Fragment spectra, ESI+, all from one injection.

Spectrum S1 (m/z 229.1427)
strong (>30%): 95.085 [C7H11+ loss of C5H10O4] 109.101 [C8H13+ loss of C4H8O4] 137.096 [C9H13O+ loss of C3H8O3] 155.107 [C9H15O2+ loss of C3H6O2] 229.143 [C12H21O4+ (precursor)]
medium (5-30%): 85.028 [C4H5O2+ loss of C8H16O2] 93.070 [C7H9+ loss of C5H12O4] 119.086 [C9H11+ loss of C3H10O4] 164.985 209.060
Result: C12H21O4+; most likely C12H20O4 as [M+H]+. No structure assigned. Confidence 0.94. Elutes at 4.5 min.

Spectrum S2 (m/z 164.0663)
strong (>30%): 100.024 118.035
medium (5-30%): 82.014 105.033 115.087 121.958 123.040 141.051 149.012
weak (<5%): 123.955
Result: Not annotated. Elutes at 5.6 min.

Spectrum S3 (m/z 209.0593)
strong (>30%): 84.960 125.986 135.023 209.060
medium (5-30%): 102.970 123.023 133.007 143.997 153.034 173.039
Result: No confident match or formula. Elutes at 5.1 min.

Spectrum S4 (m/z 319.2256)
strong (>30%): 81.070 [C6H9+] 95.085 [C7H11+] 107.086 [C8H11+] 130.050 133.101 [C10H13+ loss of C10H18O3] 135.117 [C10H15+ loss of C10H16O3] 159.117 [C12H15+ loss of C8H16O3] 189.164 [C14H21+ loss of C6H10O3] 279.120 301.216 [C20H29O2+ loss of H2O]
Result: The ion is C20H31O3+. Confidence 0.99. Elutes at 4.6 min.

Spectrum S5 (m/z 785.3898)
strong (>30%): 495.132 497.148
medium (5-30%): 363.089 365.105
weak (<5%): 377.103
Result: Unassigned. Elutes at 4.9 min.

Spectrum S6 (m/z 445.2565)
strong (>30%): 97.028 [C5H5O2+] 119.085 [C9H11+] 145.101 [C11H13+] 159.117 [C12H15+] 161.132 [C12H17+] 173.132 [C13H17+] 199.148 [C15H19+] 255.210 [C19H27+ loss of C7H10O6] 265.195 [C20H25+ loss of C6H12O6] 283.205 [C20H27O+ loss of C6H10O5]
Result: The ion is C26H37O6+. Confidence 0.97. Elutes at 5.0 min.

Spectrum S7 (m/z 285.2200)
strong (>30%): 227.179 [C17H23+ loss of C3H6O] 267.210 [C20H27+ loss of H2O] 285.221 [C20H29O+ (precursor)]
medium (5-30%): 145.101 [C11H13+ loss of C9H16O] 159.117 [C12H15+ loss of C8H14O] 173.132 [C13H17+ loss of C7H12O] 197.132 [C15H17+ loss of C5H12O] 211.148 [C16H19+ loss of C4H10O] 215.179 [C16H23+ loss of C4H6O] 229.195 [C17H25+ loss of C3H4O]
Result: The ion is C20H29O+. Confidence 1.00. Elutes at 6.0 min.

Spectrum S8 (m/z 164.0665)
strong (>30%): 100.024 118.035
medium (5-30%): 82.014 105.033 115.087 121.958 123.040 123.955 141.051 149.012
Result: Unassigned. Elutes at 4.5 min.

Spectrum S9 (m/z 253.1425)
strong (>30%): 165.128 [C11H17O+ loss of C3H4O3] 193.122 [C12H17O2+ loss of C2H4O2] 253.143 [C14H21O4+ (precursor)]
medium (5-30%): 81.070 [C6H9+ loss of C8H12O4] 151.075 [C9H11O2+ loss of C5H10O2] 179.070 [C10H11O3+ loss of C4H10O] 179.143 [C12H19O+ loss of C2H2O3] 191.143 [C13H19O+ loss of CH2O3] 207.138 [C13H19O2+ loss of CH2O2] 235.133 [C14H19O3+ loss of H2O]
Result: The ion is C14H21O4+. Confidence 1.00. Elutes at 4.5 min.

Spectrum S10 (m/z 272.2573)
strong (>30%): 272.258 [C16H34NO2+ (precursor)]
medium (5-30%): 58.065 [C3H8N+] 104.071 [C4H10NO2+ loss of C12H24] 113.071 254.247 [C16H32NO+ loss of H2O]
weak (<5%): 57.070 [C4H9+] 71.086 [C5H11+] 212.237 [C14H30N+ loss of C2H4O2] 230.247 [C14H32NO+ loss of C2H2O] 231.055
Result: The ion is C16H34NO2+. Confidence 1.00. Elutes at 5.7 min.
Possible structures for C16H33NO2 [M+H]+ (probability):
2-(Dodecyldimethylammonio)acetate, CCCCCCCCCCCC[N+](C)(C)CC(=O)[O-]: 30%
N-dodecyl-N-(2-hydroxyethyl)acetamide, CCCCCCCCCCCCN(CCO)C(C)=O: 7%
other: 63%

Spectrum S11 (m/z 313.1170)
strong (>30%): 199.039 [C12H7O3+ loss of C5H10N2O] 217.050 [C12H9O4+ loss of C5H8N2]
medium (5-30%): 84.960 235.061 240.066 [C14H10NO3+ loss of C3H7NO]
weak (<5%): 151.039 189.055
Result: Formula C17H16N2O4 ([M+H]+), rings plus double bonds: 11. No structure assigned. Elutes at 5.6 min.

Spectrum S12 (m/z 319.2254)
strong (>30%): 81.070 [C6H9+] 95.085 [C7H11+] 133.101 [C10H13+ loss of C10H18O3] 187.148 [C14H19+ loss of C6H12O3] 189.164 [C14H21+ loss of C6H10O3] 273.221 [C19H29O+ loss of CH2O2] 301.215 [C20H29O2+ loss of H2O] 319.226 [C20H31O3+ (precursor)]
medium (5-30%): 99.044 [C5H7O2+] 119.085 [C9H11+]
Result: The ion is C20H31O3+. Confidence 1.00. Elutes at 5.0 min.

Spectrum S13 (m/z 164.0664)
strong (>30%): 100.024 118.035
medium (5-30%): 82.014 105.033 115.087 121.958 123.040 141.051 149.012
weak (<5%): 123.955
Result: Not annotated. Elutes at 5.7 min.

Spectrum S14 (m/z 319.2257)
strong (>30%): 69.070 [C5H9+] 81.070 [C6H9+] 93.070 [C7H9+] 95.085 [C7H11+] 107.085 [C8H11+] 119.085 [C9H11+] 121.101 [C9H13+ loss of C11H18O3] 135.117 [C10H15+ loss of C10H16O3] 189.164 [C14H21+ loss of C6H10O3] 191.179 [C14H23+ loss of C6H8O3]
Result: The ion is C20H31O3+. Confidence 1.00. Elutes at 5.8 min.

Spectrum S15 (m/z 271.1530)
strong (>30%): 193.122 [C12H17O2+ loss of C2H6O3] 253.143 [C14H21O4+ loss of H2O]
medium (5-30%): 93.070 [C7H9+ loss of C7H14O5] 121.101 [C9H13+ loss of C5H10O5] 165.128 [C11H17O+ loss of C3H6O4] 179.071 189.127 [C13H17O+ loss of CH6O4] 191.143 [C13H19O+ loss of CH4O4] 207.138 [C13H19O2+ loss of CH2O2 + H2O] 235.133 [C14H19O3+ loss of 2 H2O]
Result: C14H23O5+; most likely C14H22O5 as [M+H]+. No structure assigned. Confidence 0.92. Elutes at 4.5 min.

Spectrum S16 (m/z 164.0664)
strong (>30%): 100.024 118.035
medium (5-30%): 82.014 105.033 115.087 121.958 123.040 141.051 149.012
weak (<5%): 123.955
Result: Unassigned. Elutes at 5.2 min.

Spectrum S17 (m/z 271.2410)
strong (>30%): 271.242 [C20H31+ (precursor)]
medium (5-30%): 95.085 [C7H11+ loss of C13H20] 109.101 [C8H13+ loss of C12H18] 121.101 [C9H13+ loss of C11H18] 147.117 [C11H15+ loss of C9H16] 149.133 [C11H17+ loss of C9H14] 161.132 [C12H17+ loss of C8H14] 163.148 [C12H19+ loss of C8H12] 175.148 [C13H19+ loss of C7H12] 215.179 [C16H23+ loss of C4H8]
Result: The ion is C20H31+. Confidence 1.00. Elutes at 5.1 min.

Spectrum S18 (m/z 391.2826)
strong (>30%): 337.252 [C24H33O+ loss of 3 H2O] 355.263 [C24H35O2+ loss of 2 H2O]
medium (5-30%): 145.101 [C11H13+] 147.117 [C11H15+] 159.117 [C12H15+] 173.132 [C13H17+] 199.148 [C15H19+ loss of C9H20O4] 213.164 [C16H21+ loss of C8H18O4] 227.179 [C17H23+ loss of C7H16O4] 319.242 [C24H31+ loss of H8O4]
Result: C24H39O4+; most likely C24H38O4 as [M+H]+. No structure assigned. Class: Steroids and steroid derivatives. Confidence 0.78. Elutes at 6.1 min.
Possible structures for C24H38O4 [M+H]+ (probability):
3beta,6beta-Dihydroxychol-4-en-24-oic Acid, CC(CCC(=O)O)C1CCC2C3CC(O)C4=CC(O)CCC4(C)C3CCC12C: 6%
3beta,7beta-Dihydroxychol-5-en-24-oic Acid, CC(CCC(=O)O)C1CCC2C3C(O)C=C4CC(O)CCC4(C)C3CCC12C: 6%
other: 88%

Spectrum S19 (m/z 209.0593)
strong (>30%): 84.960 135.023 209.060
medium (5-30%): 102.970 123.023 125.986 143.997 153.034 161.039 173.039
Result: Unknown. Elutes at 5.0 min.

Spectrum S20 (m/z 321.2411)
strong (>30%): 81.070 [C6H9+] 93.070 [C7H9+] 95.086 [C7H11+] 147.117 [C11H15+ loss of C9H18O3] 175.148 [C13H19+ loss of C7H14O3] 193.159 [C13H21O+ loss of C7H12O2] 303.231 [C20H31O2+ loss of H2O]
medium (5-30%): 105.070 [C8H9+] 107.085 [C8H11+] 109.101 [C8H13+]
Result: The ion is C20H33O3+. Confidence 1.00. Elutes at 5.8 min.

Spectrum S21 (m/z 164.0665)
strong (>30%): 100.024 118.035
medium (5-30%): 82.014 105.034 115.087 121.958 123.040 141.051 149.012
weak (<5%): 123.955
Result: Not annotated. Elutes at 4.9 min.

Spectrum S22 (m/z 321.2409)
strong (>30%): 57.070 [C4H9+] 81.070 [C6H9+] 93.070 [C7H9+] 95.086 [C7H11+] 107.085 [C8H11+] 119.086 [C9H11+] 121.101 [C9H13+] 147.117 [C11H15+ loss of C9H18O3] 149.133 [C11H17+ loss of C9H16O3] 321.245 [C20H33O3+ (precursor)]
Result: The ion is C20H33O3+. Confidence 1.00. Elutes at 5.7 min.

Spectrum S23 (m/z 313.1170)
strong (>30%): 199.039 [C12H7O3+ loss of C5H10N2O] 217.049 [C12H9O4+ loss of C5H8N2]
medium (5-30%): 84.960 235.060 240.066 [C14H10NO3+ loss of C3H7NO]
Result: Best formula C17H16N2O4 as [M+H]+; not identified further. Elutes at 5.8 min.

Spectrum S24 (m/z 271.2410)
strong (>30%): 271.242 [C20H31+ (precursor)]
medium (5-30%): 95.086 [C7H11+ loss of C13H20] 109.101 [C8H13+ loss of C12H18] 121.101 [C9H13+ loss of C11H18] 147.117 [C11H15+ loss of C9H16] 149.133 [C11H17+ loss of C9H14] 161.132 [C12H17+ loss of C8H14] 163.148 [C12H19+ loss of C8H12] 175.148 [C13H19+ loss of C7H12] 215.180 [C16H23+ loss of C4H8]
Result: The ion is C20H31+. Confidence 1.00. Elutes at 5.9 min.

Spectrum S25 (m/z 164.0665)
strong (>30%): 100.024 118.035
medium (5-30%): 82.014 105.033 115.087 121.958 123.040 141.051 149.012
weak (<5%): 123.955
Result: Unknown. Elutes at 5.1 min.

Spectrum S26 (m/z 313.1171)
strong (>30%): 199.039 [C12H7O3+ loss of C5H10N2O] 217.050 [C12H9O4+ loss of C5H8N2]
medium (5-30%): 84.960 115.087 [C5H11N2O+ loss of C12H6O3] 235.060 240.066 [C14H10NO3+ loss of C3H7NO]
weak (<5%): 102.970
Result: C17H17N2O4+ fits the precursor and fragments; [M+H]+ of C17H16N2O4. Structure not assigned. Elutes at 6.1 min.

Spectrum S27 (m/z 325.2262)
strong (>30%): 86.096 [C5H12N+] 91.054 [C7H7+ benzyl/tropylium] 233.165 [C14H21N2O+ loss of C7H8]
medium (5-30%): 84.081 [C5H10N+] 325.227 [C21H29N2O+ (precursor)]
Result: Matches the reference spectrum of Denatonium. Formula C21H29N2O, ion [M]+, structure CC[N+](CC)(CC(=O)Nc1c(C)cccc1C)Cc1ccccc1. Belongs to Organic acids and derivatives / Carboxylic acids and derivatives. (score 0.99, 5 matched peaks). Elutes at 4.5 min.

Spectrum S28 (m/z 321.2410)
strong (>30%): 81.070 [C6H9+] 95.085 [C7H11+] 107.085 [C8H11+] 135.117 [C10H15+ loss of C10H18O3] 153.091 [C9H13O2+ loss of C11H20O] 275.236 [C19H31O+ loss of CH2O2] 303.232 [C20H31O2+ loss of H2O]
medium (5-30%): 109.101 [C8H13+] 119.085 [C9H11+] 133.101 [C10H13+ loss of C10H20O3]
Result: C20H33O3+; most likely C20H32O3 as [M+H]+. No structure assigned. Confidence 0.85. Elutes at 6.2 min.
Possible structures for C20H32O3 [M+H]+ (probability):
12,15-Epoxy-13,14-dimethyloctadeca-12,14,16-trienoic acid, CC=Cc1oc(CCCCCCCCCCC(=O)O)c(C)c1C: 44%
6-Oxocativic acid, CC1=CC(=O)C2C(C)(C)CCCC2(C)C1CCC(C)CC(=O)O: 6%
other: 50%

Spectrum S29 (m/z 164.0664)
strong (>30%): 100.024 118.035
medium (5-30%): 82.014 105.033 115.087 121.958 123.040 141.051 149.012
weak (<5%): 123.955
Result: Not annotated. Elutes at 5.3 min.

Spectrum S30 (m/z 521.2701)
strong (>30%): 521.272 [C26H42NaO9+ (precursor)]
medium (5-30%): 203.052 [C6H12NaO6+] 299.074 [C11H16NaO8+]
weak (<5%): 165.067 173.961 300.080 341.208 [C20H30NaO3+ loss of C6H12O6] 357.928 359.218 [C20H32NaO4+ loss of C6H10O5] 503.259
Result: C26H42NaO9+; most likely C26H42O9 as [M+Na]+. No structure assigned. Confidence 0.98. Elutes at 4.9 min.

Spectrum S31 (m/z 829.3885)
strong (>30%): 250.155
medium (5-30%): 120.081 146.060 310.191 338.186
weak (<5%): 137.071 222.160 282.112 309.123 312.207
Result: Unknown. Elutes at 4.5 min.

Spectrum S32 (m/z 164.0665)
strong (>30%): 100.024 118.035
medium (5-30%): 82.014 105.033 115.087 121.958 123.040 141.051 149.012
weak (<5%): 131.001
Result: No confident match or formula. Elutes at 6.1 min.

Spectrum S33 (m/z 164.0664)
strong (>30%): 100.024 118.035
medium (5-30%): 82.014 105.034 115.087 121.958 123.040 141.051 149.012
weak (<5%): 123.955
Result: Unknown. Elutes at 5.4 min.

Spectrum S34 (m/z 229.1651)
strong (>30%): 115.087 [C5H11N2O+ loss of C5H10N2O] 164.985
medium (5-30%): 113.964 173.077 188.000 209.060
weak (<5%): 152.057 165.006 187.017 217.103
Result: The ion is C10H21N4O2+. Confidence 0.99. Elutes at 6.2 min.

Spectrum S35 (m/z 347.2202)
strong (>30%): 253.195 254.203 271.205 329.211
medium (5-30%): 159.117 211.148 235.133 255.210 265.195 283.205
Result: No confident match or formula. Elutes at 4.6 min.

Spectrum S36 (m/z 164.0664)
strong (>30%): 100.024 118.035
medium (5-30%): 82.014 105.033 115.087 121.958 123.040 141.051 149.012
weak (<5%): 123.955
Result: No annotation. Elutes at 4.6 min.

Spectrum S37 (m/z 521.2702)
strong (>30%): 521.272 [C26H42NaO9+ (precursor)]
medium (5-30%): 203.052 [C6H12NaO6+] 299.073 [C11H16NaO8+] 359.219 [C20H32NaO4+ loss of C6H10O5] 503.261 [C26H40NaO8+ loss of H2O]
weak (<5%): 281.063 [C11H14NaO7+] 300.081 341.208 [C20H30NaO3+ loss of C6H12O6] 439.110 457.123
Result: C26H42NaO9+; most likely C26H42O9 as [M+Na]+. No structure assigned. Confidence 0.97. Elutes at 5.0 min.

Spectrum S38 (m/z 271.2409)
strong (>30%): 271.242 [C20H31+ (precursor)]
medium (5-30%): 81.070 [C6H9+ loss of C14H22] 95.086 [C7H11+ loss of C13H20] 109.101 [C8H13+ loss of C12H18] 121.101 [C9H13+ loss of C11H18] 149.133 [C11H17+ loss of C9H14] 161.132 [C12H17+ loss of C8H14] 163.148 [C12H19+ loss of C8H12] 175.148 [C13H19+ loss of C7H12] 215.179 [C16H23+ loss of C4H8]
Result: The ion is C20H31+. Confidence 1.00. Elutes at 4.9 min.

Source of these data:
Organism: Ursus arctos
Mass spectrometer: Q Exactive
Extract: 50% methanol
Method: LC-MS/MS, Q Exactive, DDA
Material: feces
Data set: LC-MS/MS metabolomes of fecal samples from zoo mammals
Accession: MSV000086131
